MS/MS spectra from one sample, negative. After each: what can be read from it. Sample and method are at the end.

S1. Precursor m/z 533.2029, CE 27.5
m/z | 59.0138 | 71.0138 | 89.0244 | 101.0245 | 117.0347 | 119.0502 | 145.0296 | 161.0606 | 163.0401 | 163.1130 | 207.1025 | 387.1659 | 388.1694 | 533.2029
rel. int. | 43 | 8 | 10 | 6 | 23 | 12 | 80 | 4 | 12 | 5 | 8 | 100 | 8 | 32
Fragments: 387.1659 C18H27O9-, 145.0296 C9H5O2-, 59.0138 C2H3O2-. Composition C27H33O11-; not identified further.

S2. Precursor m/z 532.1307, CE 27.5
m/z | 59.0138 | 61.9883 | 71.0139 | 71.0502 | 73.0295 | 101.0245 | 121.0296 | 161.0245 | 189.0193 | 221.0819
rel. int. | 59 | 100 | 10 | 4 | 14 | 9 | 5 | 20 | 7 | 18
Fragments: 221.0819 C12H13O4-, 161.0245 C9H5O3-, 73.0295 C3H5O2-, 59.0138 C2H3O2-. Formula only (level 4): ion C21H26NO15-; adduct uncertain.

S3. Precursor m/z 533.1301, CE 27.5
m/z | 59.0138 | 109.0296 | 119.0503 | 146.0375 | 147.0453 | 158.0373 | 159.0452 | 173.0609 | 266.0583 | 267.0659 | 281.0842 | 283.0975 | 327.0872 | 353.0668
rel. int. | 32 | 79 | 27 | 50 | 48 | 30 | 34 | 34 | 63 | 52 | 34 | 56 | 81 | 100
Fragments: 353.0668 C19H13O7-, 327.0872 C18H15O6-, 109.0296 C6H5O2-. Composition C25H25O13-; not identified further.

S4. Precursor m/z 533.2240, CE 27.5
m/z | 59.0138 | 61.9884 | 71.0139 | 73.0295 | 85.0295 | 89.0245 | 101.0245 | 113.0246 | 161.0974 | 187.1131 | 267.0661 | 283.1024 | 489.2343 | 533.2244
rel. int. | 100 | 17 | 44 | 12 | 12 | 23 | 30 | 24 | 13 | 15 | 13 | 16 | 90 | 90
Fragments: 489.2343 C23H37O11-, 71.0139 C3H3O2-, 59.0138 C2H3O2-. Composition C24H37O13-; not identified further.

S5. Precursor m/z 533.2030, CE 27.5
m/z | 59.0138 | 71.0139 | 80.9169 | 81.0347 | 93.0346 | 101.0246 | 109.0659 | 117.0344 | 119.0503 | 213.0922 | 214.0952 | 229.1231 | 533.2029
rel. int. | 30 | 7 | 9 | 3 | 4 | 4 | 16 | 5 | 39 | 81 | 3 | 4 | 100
Peaks explained: 213.0922 C14H13O2-, 119.0503 C8H7O-, 117.0344 C8H5O-, 109.0659 C7H9O-, 71.0139 C3H3O2-, 59.0138 C2H3O2-. Composition C27H33O11-; not identified further.

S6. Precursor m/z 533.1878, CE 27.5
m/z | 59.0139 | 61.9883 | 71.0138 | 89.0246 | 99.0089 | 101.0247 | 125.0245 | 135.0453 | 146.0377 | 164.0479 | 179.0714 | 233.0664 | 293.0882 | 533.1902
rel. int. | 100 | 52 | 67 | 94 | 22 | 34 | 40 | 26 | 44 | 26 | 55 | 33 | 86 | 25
Assigned ions: 89.0246 C3H5O3-, 59.0139 C2H3O2-. Composition C23H33O14-; not identified further.

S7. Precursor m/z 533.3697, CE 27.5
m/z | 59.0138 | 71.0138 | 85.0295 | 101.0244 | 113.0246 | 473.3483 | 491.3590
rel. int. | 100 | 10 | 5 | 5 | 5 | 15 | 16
Fragment formulas: 491.3590 C26H51O8-, 473.3483 C26H49O7-, 59.0138 C2H3O2-. Composition C28H53O9-; not identified further.

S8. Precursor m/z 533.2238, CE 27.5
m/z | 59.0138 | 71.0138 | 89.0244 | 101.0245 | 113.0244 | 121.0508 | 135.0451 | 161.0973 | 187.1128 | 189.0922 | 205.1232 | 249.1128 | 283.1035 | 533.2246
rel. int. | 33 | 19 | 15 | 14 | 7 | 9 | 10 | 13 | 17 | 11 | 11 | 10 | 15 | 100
Fragments: 283.1035 C10H19O9-, 187.1128 C13H15O-, 71.0138 C3H3O2-, 59.0138 C2H3O2-. Composition C24H37O13-; not identified further.

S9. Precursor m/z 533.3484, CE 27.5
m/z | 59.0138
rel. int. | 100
Composition C31H49O7-; not identified further.

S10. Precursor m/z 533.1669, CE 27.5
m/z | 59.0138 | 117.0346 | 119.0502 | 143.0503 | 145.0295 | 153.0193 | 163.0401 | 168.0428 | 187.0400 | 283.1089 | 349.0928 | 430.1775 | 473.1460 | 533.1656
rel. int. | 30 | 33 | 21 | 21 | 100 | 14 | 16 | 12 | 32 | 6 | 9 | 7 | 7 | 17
Assigned ions: 145.0295 C9H5O2-, 117.0346 C8H5O-. Ion C26H29O12-, likely [M-H]- of C26H30O12; structure open.

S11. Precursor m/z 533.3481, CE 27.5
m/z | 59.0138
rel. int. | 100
Composition C31H49O7-; not identified further.

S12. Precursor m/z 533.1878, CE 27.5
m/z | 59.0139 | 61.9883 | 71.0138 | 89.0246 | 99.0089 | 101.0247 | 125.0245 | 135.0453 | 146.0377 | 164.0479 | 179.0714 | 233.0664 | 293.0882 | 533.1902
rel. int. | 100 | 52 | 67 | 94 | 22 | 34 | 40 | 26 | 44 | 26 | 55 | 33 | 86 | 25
Assigned ions: 89.0246 C3H5O3-, 59.0139 C2H3O2-. Composition C23H33O14-; not identified further.

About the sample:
Study organism: Perilla frutescens
Acquired on: Q Exactive
Data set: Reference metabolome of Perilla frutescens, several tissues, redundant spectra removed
